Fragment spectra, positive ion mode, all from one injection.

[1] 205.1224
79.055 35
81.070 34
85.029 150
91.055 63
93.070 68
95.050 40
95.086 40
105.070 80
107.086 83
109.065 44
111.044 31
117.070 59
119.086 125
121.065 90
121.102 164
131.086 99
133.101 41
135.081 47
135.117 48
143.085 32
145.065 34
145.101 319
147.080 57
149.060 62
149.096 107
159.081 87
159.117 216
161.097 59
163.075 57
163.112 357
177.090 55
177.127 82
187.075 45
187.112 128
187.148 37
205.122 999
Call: Composition C13H17O2+; not identified further. Confidence 1.00. Retention 477 s.
Peak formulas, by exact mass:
79.055: C6H7+
81.070: C6H9+
85.029: C4H5O2+
91.055: C7H7+
93.070: C7H9+
95.050: C6H7O+
95.086: C7H11+
105.070: C8H9+
107.086: C8H11+ loss of C5H6O2
109.065: C7H9O+ loss of C6H8O
111.044: C6H7O2+ loss of C7H10
117.070: C9H9+ loss of C4H8O2
119.086: C9H11+ loss of C4H6O2
121.065: C8H9O+ loss of C5H8O
121.102: C9H13+ loss of C4H4O2
131.086: C10H11+ loss of C3H6O2
135.081: C9H11O+ loss of C4H6O
135.117: C10H15+ loss of C3H2O2
143.085: C11H11+ loss of C2H6O2
145.065: C10H9O+ loss of C3H8O
147.080: C10H11O+ loss of C3H6O
149.060: C9H9O2+ loss of C4H8
149.096: C10H13O+ loss of C3H4O
159.081: C11H11O+ loss of C2H6O
159.117: C12H15+ loss of CH2O2
161.097: C11H13O+ loss of C2H4O
163.075: C10H11O2+ loss of C3H6
163.112: C11H15O+ loss of C2H2O
177.127: C12H17O+ loss of CO
187.112: C13H15O+ loss of H2O
205.122: C13H17O2+ (precursor)

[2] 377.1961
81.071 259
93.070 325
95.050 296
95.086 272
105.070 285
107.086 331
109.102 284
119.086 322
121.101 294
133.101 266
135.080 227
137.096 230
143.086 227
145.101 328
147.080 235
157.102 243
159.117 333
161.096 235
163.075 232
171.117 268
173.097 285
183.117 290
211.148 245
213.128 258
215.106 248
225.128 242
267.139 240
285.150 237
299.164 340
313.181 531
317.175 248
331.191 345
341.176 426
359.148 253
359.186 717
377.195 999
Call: C21H29O6+; most likely C21H28O6 as [M+H]+. No structure assigned. Class: Prenol lipids. Confidence 0.89. Retention 475 s.
Peak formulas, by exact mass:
81.071: C6H9+
93.070: C7H9+
95.050: C6H7O+
95.086: C7H11+
105.070: C8H9+
107.086: C8H11+
109.102: C8H13+
119.086: C9H11+
121.101: C9H13+
135.080: C9H11O+
137.096: C9H13O+
143.086: C11H11+
147.080: C10H11O+
159.117: C12H15+
161.096: C11H13O+
163.075: C10H11O2+
171.117: C13H15+
173.097: C12H13O+
183.117: C14H15+
211.148: C16H19+
213.128: C15H17O+
215.106: C14H15O2+
225.128: C16H17O+
267.139: C18H19O2+
285.150: C18H21O3+ loss of C3H8O3
299.164: C19H23O3+ loss of C2H6O3
313.181: C20H25O3+ loss of CH2O2 + H2O
317.175: C19H25O4+ loss of C2H4O2
331.191: C20H27O4+ loss of CH2O2
341.176: C21H25O4+ loss of 2 H2O
359.186: C21H27O5+ loss of H2O
377.195: C21H29O6+ (precursor)

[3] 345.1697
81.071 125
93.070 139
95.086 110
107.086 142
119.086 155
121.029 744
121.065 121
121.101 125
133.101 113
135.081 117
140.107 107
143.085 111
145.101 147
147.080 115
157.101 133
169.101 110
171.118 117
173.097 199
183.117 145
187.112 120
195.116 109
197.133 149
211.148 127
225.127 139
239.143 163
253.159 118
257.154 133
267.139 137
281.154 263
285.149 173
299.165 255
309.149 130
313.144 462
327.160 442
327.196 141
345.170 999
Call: Composition C20H25O5+; not identified further. Confidence 1.00. Retention 479 s.
Peak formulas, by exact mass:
81.071: C6H9+
93.070: C7H9+
95.086: C7H11+
107.086: C8H11+
119.086: C9H11+
121.029: C7H5O2+
121.065: C8H9O+
121.101: C9H13+
135.081: C9H11O+
143.085: C11H11+
147.080: C10H11O+
169.101: C13H13+
171.118: C13H15+
173.097: C12H13O+
183.117: C14H15+
187.112: C13H15O+
195.116: C15H15+
197.133: C15H17+
211.148: C16H19+
225.127: C16H17O+
239.143: C17H19O+
253.159: C18H21O+ loss of C2H4O4
257.154: C17H21O2+ loss of C3H4O3
267.139: C18H19O2+ loss of C2H6O3
281.154: C19H21O2+ loss of CH2O2 + H2O
285.149: C18H21O3+ loss of C2H4O2
299.165: C19H23O3+ loss of CH2O2
309.149: C20H21O3+ loss of 2 H2O
313.144: C19H21O4+ loss of CH4O
327.160: C20H23O4+ loss of H2O
345.170: C20H25O5+ (precursor)

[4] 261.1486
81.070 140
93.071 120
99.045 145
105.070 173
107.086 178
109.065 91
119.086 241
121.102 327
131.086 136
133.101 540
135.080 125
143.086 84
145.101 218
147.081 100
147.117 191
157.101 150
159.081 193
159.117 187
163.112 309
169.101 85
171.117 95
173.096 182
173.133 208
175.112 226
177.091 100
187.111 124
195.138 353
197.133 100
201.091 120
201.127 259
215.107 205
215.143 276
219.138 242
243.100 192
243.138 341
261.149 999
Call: Composition C16H21O3+; not identified further. Confidence 1.00. Retention 467 s.
Peak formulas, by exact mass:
81.070: C6H9+
93.071: C7H9+
99.045: C5H7O2+
105.070: C8H9+
107.086: C8H11+
109.065: C7H9O+
119.086: C9H11+
121.102: C9H13+
131.086: C10H11+
135.080: C9H11O+
143.086: C11H11+
147.081: C10H11O+
147.117: C11H15+
159.081: C11H11O+
159.117: C12H15+
163.112: C11H15O+ loss of C5H6O2
169.101: C13H13+ loss of C3H8O3
171.117: C13H15+ loss of C3H6O3
173.096: C12H13O+ loss of C4H8O2
173.133: C13H17+ loss of C3H4O3
175.112: C12H15O+ loss of C4H6O2
177.091: C11H13O2+ loss of C5H8O
187.111: C13H15O+ loss of C3H6O2
195.138: C12H19O2+ loss of C4H2O
197.133: C15H17+ loss of CH2O2 + H2O
201.091: C13H13O2+ loss of C3H8O
201.127: C14H17O+ loss of C2H4O2
215.107: C14H15O2+ loss of C2H6O
215.143: C15H19O+ loss of CH2O2
219.138: C14H19O2+ loss of C2H2O
243.138: C16H19O2+ loss of H2O
261.149: C16H21O3+ (precursor)

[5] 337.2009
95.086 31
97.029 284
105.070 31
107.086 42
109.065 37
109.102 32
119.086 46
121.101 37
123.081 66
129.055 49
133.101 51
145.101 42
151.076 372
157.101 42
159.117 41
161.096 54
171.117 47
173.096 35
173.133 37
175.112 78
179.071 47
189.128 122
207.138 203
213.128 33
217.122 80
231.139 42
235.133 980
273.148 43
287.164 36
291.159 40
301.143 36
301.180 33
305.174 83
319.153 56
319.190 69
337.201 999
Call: C19H29O5+; most likely C19H28O5 as [M+H]+. No structure assigned. Confidence 0.83. Retention 475 s.
Peak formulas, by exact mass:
97.029: C5H5O2+
107.086: C8H11+
119.086: C9H11+
123.081: C8H11O+
129.055: C6H9O3+
151.076: C9H11O2+
159.117: C12H15+
161.096: C11H13O+
171.117: C13H15+
175.112: C12H15O+
179.071: C10H11O3+
189.128: C13H17O+
207.138: C13H19O2+
217.122: C14H17O2+
231.139: C15H19O2+
235.133: C14H19O3+
273.148: C17H21O3+ loss of C2H8O2
291.159: C17H23O4+ loss of C2H6O
305.174: C18H25O4+ loss of CH4O
319.190: C19H27O4+ loss of H2O
337.201: C19H29O5+ (precursor)

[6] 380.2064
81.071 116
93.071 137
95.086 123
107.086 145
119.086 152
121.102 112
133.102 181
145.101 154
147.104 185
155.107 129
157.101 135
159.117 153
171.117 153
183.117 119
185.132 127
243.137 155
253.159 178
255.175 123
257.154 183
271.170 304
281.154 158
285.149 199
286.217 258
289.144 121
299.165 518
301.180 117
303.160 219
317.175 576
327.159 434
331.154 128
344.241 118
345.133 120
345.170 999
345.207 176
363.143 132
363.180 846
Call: Composition C20H30NO6+; not identified further. Confidence 1.00. Retention 479 s.
Peak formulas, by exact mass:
81.071: C6H9+
93.071: C7H9+
95.086: C7H11+
107.086: C8H11+
119.086: C9H11+
121.102: C9H13+
155.107: C9H15O2+
159.117: C12H15+
171.117: C13H15+
183.117: C14H15+
185.132: C14H17+
243.137: C16H19O2+
253.159: C18H21O+
255.175: C18H23O+
257.154: C17H21O2+
271.170: C18H23O2+
281.154: C19H21O2+ loss of CH9NO4
285.149: C18H21O3+ loss of C2H9NO3
289.144: C17H21O4+ loss of C3H9NO2
299.165: C19H23O3+ loss of CH7NO3
301.180: C19H25O3+ loss of CH5NO3
303.160: C18H23O4+ loss of C2H7NO2
317.175: C19H25O4+ loss of CH5NO2
327.159: C20H23O4+ loss of 2 H2O + NH3
331.154: C19H23O5+ loss of CH7NO
345.170: C20H25O5+ loss of H2O + NH3
363.180: C20H27O6+ loss of NH3

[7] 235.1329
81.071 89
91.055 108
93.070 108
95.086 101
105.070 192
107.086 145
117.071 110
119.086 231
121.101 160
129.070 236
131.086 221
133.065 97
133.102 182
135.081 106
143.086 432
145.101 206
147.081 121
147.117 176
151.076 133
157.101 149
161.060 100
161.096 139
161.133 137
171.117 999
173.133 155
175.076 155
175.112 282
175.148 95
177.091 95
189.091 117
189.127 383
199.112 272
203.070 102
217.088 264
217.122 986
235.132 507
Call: Level 3: related to the [M+H]+ ion of parthenolide, C=C1C(=O)OC2C1CCC(C)=CCCC1(C)OC21, with -CH2 (-14.0157 Da). 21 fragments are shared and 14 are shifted. Likely C14H18O3, observed as [M+H]+. Reads as one CH2 fewer (demethylated form or lower homolog). The link is tentative. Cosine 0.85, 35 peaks. Retention 467 s.
Peak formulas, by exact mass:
81.071: C6H9+
91.055: C7H7+
93.070: C7H9+
95.086: C7H11+
105.070: C8H9+
107.086: C8H11+
117.071: C9H9+
119.086: C9H11+
121.101: C9H13+
129.070: C10H9+
131.086: C10H11+
133.065: C9H9O+
143.086: C11H11+ loss of C3H8O3
147.081: C10H11O+ loss of C4H8O2
147.117: C11H15+ loss of C3H4O3
151.076: C9H11O2+ loss of C5H8O
161.060: C10H9O2+ loss of C4H10O
161.096: C11H13O+ loss of C3H6O2
161.133: C12H17+ loss of C2H2O3
171.117: C13H15+ loss of CH2O2 + H2O
173.133: C13H17+ loss of CH2O3
175.076: C11H11O2+ loss of C3H8O
175.112: C12H15O+ loss of C2H4O2
177.091: C11H13O2+ loss of C3H6O
189.091: C12H13O2+ loss of C2H6O
189.127: C13H17O+ loss of CH2O2
199.112: C14H15O+ loss of 2 H2O
217.122: C14H17O2+ loss of H2O
235.132: C14H19O3+ (precursor)

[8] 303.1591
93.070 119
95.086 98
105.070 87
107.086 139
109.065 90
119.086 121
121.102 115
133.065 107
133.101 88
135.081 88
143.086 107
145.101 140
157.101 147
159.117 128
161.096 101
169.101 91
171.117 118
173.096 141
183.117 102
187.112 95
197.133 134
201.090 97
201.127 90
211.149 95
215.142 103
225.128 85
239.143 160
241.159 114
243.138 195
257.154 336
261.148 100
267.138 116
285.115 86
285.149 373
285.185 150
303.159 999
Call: Composition C18H23O4+; not identified further. Confidence 1.00. Retention 472 s.
Peak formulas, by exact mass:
93.070: C7H9+
95.086: C7H11+
105.070: C8H9+
107.086: C8H11+
109.065: C7H9O+
119.086: C9H11+
121.102: C9H13+
133.065: C9H9O+
135.081: C9H11O+
143.086: C11H11+
159.117: C12H15+
161.096: C11H13O+
169.101: C13H13+
171.117: C13H15+
173.096: C12H13O+
183.117: C14H15+
187.112: C13H15O+
197.133: C15H17+
201.090: C13H13O2+
201.127: C14H17O+
211.149: C16H19+ loss of C2H4O4
225.128: C16H17O+ loss of C2H6O3
239.143: C17H19O+ loss of CH2O2 + H2O
241.159: C17H21O+ loss of CH2O3
243.138: C16H19O2+ loss of C2H4O2
257.154: C17H21O2+ loss of CH2O2
261.148: C16H21O3+ loss of C2H2O
267.138: C18H19O2+ loss of 2 H2O
285.149: C18H21O3+ loss of H2O
303.159: C18H23O4+ (precursor)

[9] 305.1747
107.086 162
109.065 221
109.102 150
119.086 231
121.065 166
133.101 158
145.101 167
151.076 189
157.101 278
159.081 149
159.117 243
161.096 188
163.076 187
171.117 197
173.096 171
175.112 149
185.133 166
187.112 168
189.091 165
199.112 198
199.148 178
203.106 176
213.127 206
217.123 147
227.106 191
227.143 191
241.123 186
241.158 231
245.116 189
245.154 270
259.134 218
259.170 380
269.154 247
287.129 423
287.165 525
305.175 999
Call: Composition C18H25O4+; not identified further. Confidence 1.00. Retention 475 s.
Peak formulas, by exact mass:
107.086: C8H11+
109.065: C7H9O+
109.102: C8H13+
119.086: C9H11+
121.065: C8H9O+
151.076: C9H11O2+
159.081: C11H11O+
159.117: C12H15+
161.096: C11H13O+
163.076: C10H11O2+
171.117: C13H15+
173.096: C12H13O+
175.112: C12H15O+
185.133: C14H17+
187.112: C13H15O+
189.091: C12H13O2+
199.112: C14H15O+
199.148: C15H19+
203.106: C13H15O2+
213.127: C15H17O+ loss of C3H8O3
217.123: C14H17O2+ loss of C4H8O2
227.106: C15H15O2+ loss of C3H10O2
227.143: C16H19O+ loss of C2H6O3
241.123: C16H17O2+ loss of C2H8O2
241.158: C17H21O+ loss of CH2O2 + H2O
245.154: C16H21O2+ loss of C2H4O2
259.134: C16H19O3+ loss of C2H6O
259.170: C17H23O2+ loss of CH2O2
269.154: C18H21O2+ loss of 2 H2O
287.165: C18H23O3+ loss of H2O
305.175: C18H25O4+ (precursor)

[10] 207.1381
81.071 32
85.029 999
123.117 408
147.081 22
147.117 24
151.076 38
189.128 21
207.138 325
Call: Composition C13H19O2+; not identified further. Confidence 1.00. Retention 477 s.
Peak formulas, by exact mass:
85.029: C4H5O2+
123.117: C9H15+ loss of C4H4O2
207.138: C13H19O2+ (precursor)

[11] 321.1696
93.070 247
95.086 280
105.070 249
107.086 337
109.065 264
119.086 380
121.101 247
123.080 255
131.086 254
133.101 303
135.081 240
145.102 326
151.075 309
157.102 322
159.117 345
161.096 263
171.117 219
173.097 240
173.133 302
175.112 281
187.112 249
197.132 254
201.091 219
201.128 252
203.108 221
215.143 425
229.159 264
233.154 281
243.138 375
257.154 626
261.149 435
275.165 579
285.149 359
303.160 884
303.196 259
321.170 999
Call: C18H25O5+; most likely C18H24O5 as [M+H]+. No structure assigned. Confidence 0.90. Retention 470 s.
Peak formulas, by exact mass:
93.070: C7H9+
95.086: C7H11+
105.070: C8H9+
107.086: C8H11+
109.065: C7H9O+
119.086: C9H11+
121.101: C9H13+
123.080: C8H11O+
131.086: C10H11+
135.081: C9H11O+
151.075: C9H11O2+
159.117: C12H15+
161.096: C11H13O+
171.117: C13H15+
173.097: C12H13O+
173.133: C13H17+
175.112: C12H15O+
187.112: C13H15O+
197.132: C15H17+
201.091: C13H13O2+
201.128: C14H17O+
203.108: C13H15O2+
215.143: C15H19O+
229.159: C16H21O+ loss of C2H4O4
233.154: C15H21O2+ loss of C3H4O3
243.138: C16H19O2+ loss of C2H6O3
257.154: C17H21O2+ loss of CH2O2 + H2O
261.149: C16H21O3+ loss of C2H4O2
275.165: C17H23O3+ loss of CH2O2
285.149: C18H21O3+ loss of 2 H2O
303.160: C18H23O4+ loss of H2O
321.170: C18H25O5+ (precursor)

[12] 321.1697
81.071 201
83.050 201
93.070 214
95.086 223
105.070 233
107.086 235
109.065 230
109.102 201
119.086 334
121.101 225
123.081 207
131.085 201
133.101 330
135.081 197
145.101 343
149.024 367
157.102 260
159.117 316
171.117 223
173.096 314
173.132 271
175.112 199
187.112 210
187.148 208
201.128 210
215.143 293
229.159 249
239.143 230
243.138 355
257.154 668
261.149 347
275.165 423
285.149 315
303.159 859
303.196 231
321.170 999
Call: C18H25O5+; most likely C18H24O5 as [M+H]+. No structure assigned. Confidence 0.90. Retention 478 s.
Peak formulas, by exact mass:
81.071: C6H9+
83.050: C5H7O+
93.070: C7H9+
95.086: C7H11+
105.070: C8H9+
107.086: C8H11+
109.065: C7H9O+
109.102: C8H13+
119.086: C9H11+
121.101: C9H13+
123.081: C8H11O+
131.085: C10H11+
135.081: C9H11O+
149.024: C8H5O3+
159.117: C12H15+
171.117: C13H15+
173.096: C12H13O+
173.132: C13H17+
175.112: C12H15O+
187.112: C13H15O+
187.148: C14H19+
201.128: C14H17O+
215.143: C15H19O+
229.159: C16H21O+ loss of C2H4O4
239.143: C17H19O+ loss of CH6O4
243.138: C16H19O2+ loss of C2H6O3
257.154: C17H21O2+ loss of CH2O2 + H2O
261.149: C16H21O3+ loss of C2H4O2
275.165: C17H23O3+ loss of CH2O2
285.149: C18H21O3+ loss of 2 H2O
303.159: C18H23O4+ loss of H2O
321.170: C18H25O5+ (precursor)

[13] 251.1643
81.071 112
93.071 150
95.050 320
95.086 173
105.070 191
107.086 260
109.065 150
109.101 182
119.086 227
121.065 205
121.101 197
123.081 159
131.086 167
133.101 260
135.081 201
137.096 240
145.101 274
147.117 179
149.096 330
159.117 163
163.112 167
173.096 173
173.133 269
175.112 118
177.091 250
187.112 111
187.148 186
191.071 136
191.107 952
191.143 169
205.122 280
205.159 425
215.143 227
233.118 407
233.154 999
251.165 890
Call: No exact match. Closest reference: artemisinin, CC1CCC2C(C)C(=O)OC3OC4(C)CCC1C32OO4 ([M+H-H2O]+ 265.1434), shifted by -13.9793 (+H2 -O). 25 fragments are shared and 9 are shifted. That gives C15H23O3+. The link is tentative. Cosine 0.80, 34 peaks. Retention 472 s.
Peak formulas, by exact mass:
81.071: C6H9+
93.071: C7H9+
95.050: C6H7O+
95.086: C7H11+
105.070: C8H9+
107.086: C8H11+
109.065: C7H9O+
109.101: C8H13+
119.086: C9H11+
121.065: C8H9O+
121.101: C9H13+
123.081: C8H11O+
131.086: C10H11+
135.081: C9H11O+
137.096: C9H13O+
147.117: C11H15+
149.096: C10H13O+
159.117: C12H15+ loss of C3H8O3
163.112: C11H15O+ loss of C4H8O2
173.096: C12H13O+ loss of C3H10O2
173.133: C13H17+ loss of C2H6O3
175.112: C12H15O+ loss of C3H8O2
177.091: C11H13O2+ loss of C4H10O
187.112: C13H15O+ loss of C2H8O2
187.148: C14H19+ loss of CH2O2 + H2O
191.107: C12H15O2+ loss of C3H8O
191.143: C13H19O+ loss of C2H4O2
205.122: C13H17O2+ loss of C2H6O
205.159: C14H21O+ loss of CH2O2
215.143: C15H19O+ loss of 2 H2O
233.154: C15H21O2+ loss of H2O
251.165: C15H23O3+ (precursor)

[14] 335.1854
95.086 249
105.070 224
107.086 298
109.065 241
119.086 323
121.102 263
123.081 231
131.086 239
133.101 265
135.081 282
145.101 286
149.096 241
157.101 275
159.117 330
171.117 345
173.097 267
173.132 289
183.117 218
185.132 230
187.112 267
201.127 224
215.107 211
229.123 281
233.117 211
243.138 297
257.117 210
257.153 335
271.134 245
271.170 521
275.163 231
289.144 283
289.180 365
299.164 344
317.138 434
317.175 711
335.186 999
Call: Composition C19H27O5+; not identified further. Confidence 1.00. Retention 473 s.
Peak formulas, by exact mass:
95.086: C7H11+
105.070: C8H9+
107.086: C8H11+
109.065: C7H9O+
119.086: C9H11+
121.102: C9H13+
123.081: C8H11O+
131.086: C10H11+
135.081: C9H11O+
149.096: C10H13O+
159.117: C12H15+
171.117: C13H15+
173.097: C12H13O+
173.132: C13H17+
183.117: C14H15+
185.132: C14H17+
187.112: C13H15O+
201.127: C14H17O+
215.107: C14H15O2+
229.123: C15H17O2+
243.138: C16H19O2+ loss of C3H8O3
257.117: C16H17O3+ loss of C3H10O2
257.153: C17H21O2+ loss of C2H6O3
271.134: C17H19O3+ loss of C2H8O2
271.170: C18H23O2+ loss of CH2O2 + H2O
289.144: C17H21O4+ loss of C2H6O
289.180: C18H25O3+ loss of CH2O2
299.164: C19H23O3+ loss of 2 H2O
317.175: C19H25O4+ loss of H2O
335.186: C19H27O5+ (precursor)

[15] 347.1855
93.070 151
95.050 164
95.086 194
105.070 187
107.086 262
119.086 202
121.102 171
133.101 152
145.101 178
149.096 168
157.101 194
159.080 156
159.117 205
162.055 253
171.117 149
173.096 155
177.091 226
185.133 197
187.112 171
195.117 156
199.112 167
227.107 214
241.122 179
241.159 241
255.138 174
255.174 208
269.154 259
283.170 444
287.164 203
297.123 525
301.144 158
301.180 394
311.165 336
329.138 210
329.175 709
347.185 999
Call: Composition C20H27O5+; not identified further. Confidence 1.00. Retention 473 s.
Peak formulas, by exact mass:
93.070: C7H9+
95.050: C6H7O+
95.086: C7H11+
105.070: C8H9+
107.086: C8H11+
119.086: C9H11+
121.102: C9H13+
149.096: C10H13O+
159.080: C11H11O+
159.117: C12H15+
171.117: C13H15+
173.096: C12H13O+
177.091: C11H13O2+
185.133: C14H17+
187.112: C13H15O+
195.117: C15H15+
199.112: C14H15O+
227.107: C15H15O2+
241.122: C16H17O2+
241.159: C17H21O+
255.138: C17H19O2+ loss of C3H8O3
255.174: C18H23O+ loss of C2H4O4
269.154: C18H21O2+ loss of C2H6O3
283.170: C19H23O2+ loss of CH2O2 + H2O
287.164: C18H23O3+ loss of C2H4O2
301.144: C18H21O4+ loss of C2H6O
301.180: C19H25O3+ loss of CH2O2
311.165: C20H23O3+ loss of 2 H2O
329.175: C20H25O4+ loss of H2O
347.185: C20H27O5+ (precursor)

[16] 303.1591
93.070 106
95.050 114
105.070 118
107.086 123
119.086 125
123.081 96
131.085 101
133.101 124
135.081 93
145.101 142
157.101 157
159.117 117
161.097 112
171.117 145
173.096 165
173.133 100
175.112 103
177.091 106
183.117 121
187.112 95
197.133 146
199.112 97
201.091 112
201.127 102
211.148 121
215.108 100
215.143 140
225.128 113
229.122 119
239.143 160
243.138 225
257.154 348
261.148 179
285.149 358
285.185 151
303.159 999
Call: Composition C18H23O4+; not identified further. Confidence 1.00. Retention 478 s.
Peak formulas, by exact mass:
93.070: C7H9+
95.050: C6H7O+
105.070: C8H9+
107.086: C8H11+
119.086: C9H11+
123.081: C8H11O+
131.085: C10H11+
135.081: C9H11O+
159.117: C12H15+
161.097: C11H13O+
171.117: C13H15+
173.096: C12H13O+
173.133: C13H17+
175.112: C12H15O+
177.091: C11H13O2+
183.117: C14H15+
187.112: C13H15O+
197.133: C15H17+
199.112: C14H15O+
201.091: C13H13O2+
201.127: C14H17O+
211.148: C16H19+ loss of C2H4O4
215.108: C14H15O2+ loss of C4H8O2
215.143: C15H19O+ loss of C3H4O3
225.128: C16H17O+ loss of C2H6O3
229.122: C15H17O2+ loss of C3H6O2
239.143: C17H19O+ loss of CH2O2 + H2O
243.138: C16H19O2+ loss of C2H4O2
257.154: C17H21O2+ loss of CH2O2
261.148: C16H21O3+ loss of C2H2O
285.149: C18H21O3+ loss of H2O
303.159: C18H23O4+ (precursor)

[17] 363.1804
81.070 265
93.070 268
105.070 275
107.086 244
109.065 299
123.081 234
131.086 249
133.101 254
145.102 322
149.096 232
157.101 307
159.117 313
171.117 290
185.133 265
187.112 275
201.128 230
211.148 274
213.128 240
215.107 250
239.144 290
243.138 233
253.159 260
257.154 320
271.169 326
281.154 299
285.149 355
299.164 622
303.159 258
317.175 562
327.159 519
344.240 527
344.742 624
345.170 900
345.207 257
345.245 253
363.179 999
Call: C20H27O6+; most likely C20H26O6 as [M+H]+. No structure assigned. Confidence 0.94. Retention 474 s.
Peak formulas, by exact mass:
81.070: C6H9+
93.070: C7H9+
105.070: C8H9+
107.086: C8H11+
109.065: C7H9O+
123.081: C8H11O+
131.086: C10H11+
149.096: C10H13O+
159.117: C12H15+
171.117: C13H15+
185.133: C14H17+
187.112: C13H15O+
201.128: C14H17O+
211.148: C16H19+
213.128: C15H17O+
215.107: C14H15O2+
239.144: C17H19O+
243.138: C16H19O2+
253.159: C18H21O+
257.154: C17H21O2+
271.169: C18H23O2+ loss of C2H4O4
281.154: C19H21O2+ loss of CH6O4
285.149: C18H21O3+ loss of C2H6O3
299.164: C19H23O3+ loss of CH2O2 + H2O
303.159: C18H23O4+ loss of C2H4O2
317.175: C19H25O4+ loss of CH2O2
327.159: C20H23O4+ loss of 2 H2O
345.170: C20H25O5+ loss of H2O
363.179: C20H27O6+ (precursor)

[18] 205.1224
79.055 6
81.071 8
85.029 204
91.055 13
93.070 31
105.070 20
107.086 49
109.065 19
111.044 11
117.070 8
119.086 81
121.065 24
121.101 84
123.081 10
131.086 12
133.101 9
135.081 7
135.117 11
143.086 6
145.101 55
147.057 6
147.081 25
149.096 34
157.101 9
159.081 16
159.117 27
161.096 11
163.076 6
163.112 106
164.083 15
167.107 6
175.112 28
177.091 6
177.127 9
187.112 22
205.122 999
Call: Composition C13H17O2+; not identified further. Confidence 1.00. Retention 471 s.
Peak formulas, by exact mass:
85.029: C4H5O2+
91.055: C7H7+
93.070: C7H9+
105.070: C8H9+
107.086: C8H11+ loss of C5H6O2
109.065: C7H9O+ loss of C6H8O
111.044: C6H7O2+ loss of C7H10
119.086: C9H11+ loss of C4H6O2
121.065: C8H9O+ loss of C5H8O
121.101: C9H13+ loss of C4H4O2
123.081: C8H11O+ loss of C5H6O
131.086: C10H11+ loss of C3H6O2
135.117: C10H15+ loss of C3H2O2
147.081: C10H11O+ loss of C3H6O
149.096: C10H13O+ loss of C3H4O
159.081: C11H11O+ loss of C2H6O
159.117: C12H15+ loss of CH2O2
161.096: C11H13O+ loss of C2H4O
163.112: C11H15O+ loss of C2H2O
175.112: C12H15O+ loss of CH2O
177.127: C12H17O+ loss of CO
187.112: C13H15O+ loss of H2O
205.122: C13H17O2+ (precursor)

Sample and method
Source given for the study: environmental samples
Mass spectrometer: Q Exactive
Preparation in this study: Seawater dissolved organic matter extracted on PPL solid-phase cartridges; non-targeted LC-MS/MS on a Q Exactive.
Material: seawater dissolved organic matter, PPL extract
Extract: PPL solid-phase extraction
Setting: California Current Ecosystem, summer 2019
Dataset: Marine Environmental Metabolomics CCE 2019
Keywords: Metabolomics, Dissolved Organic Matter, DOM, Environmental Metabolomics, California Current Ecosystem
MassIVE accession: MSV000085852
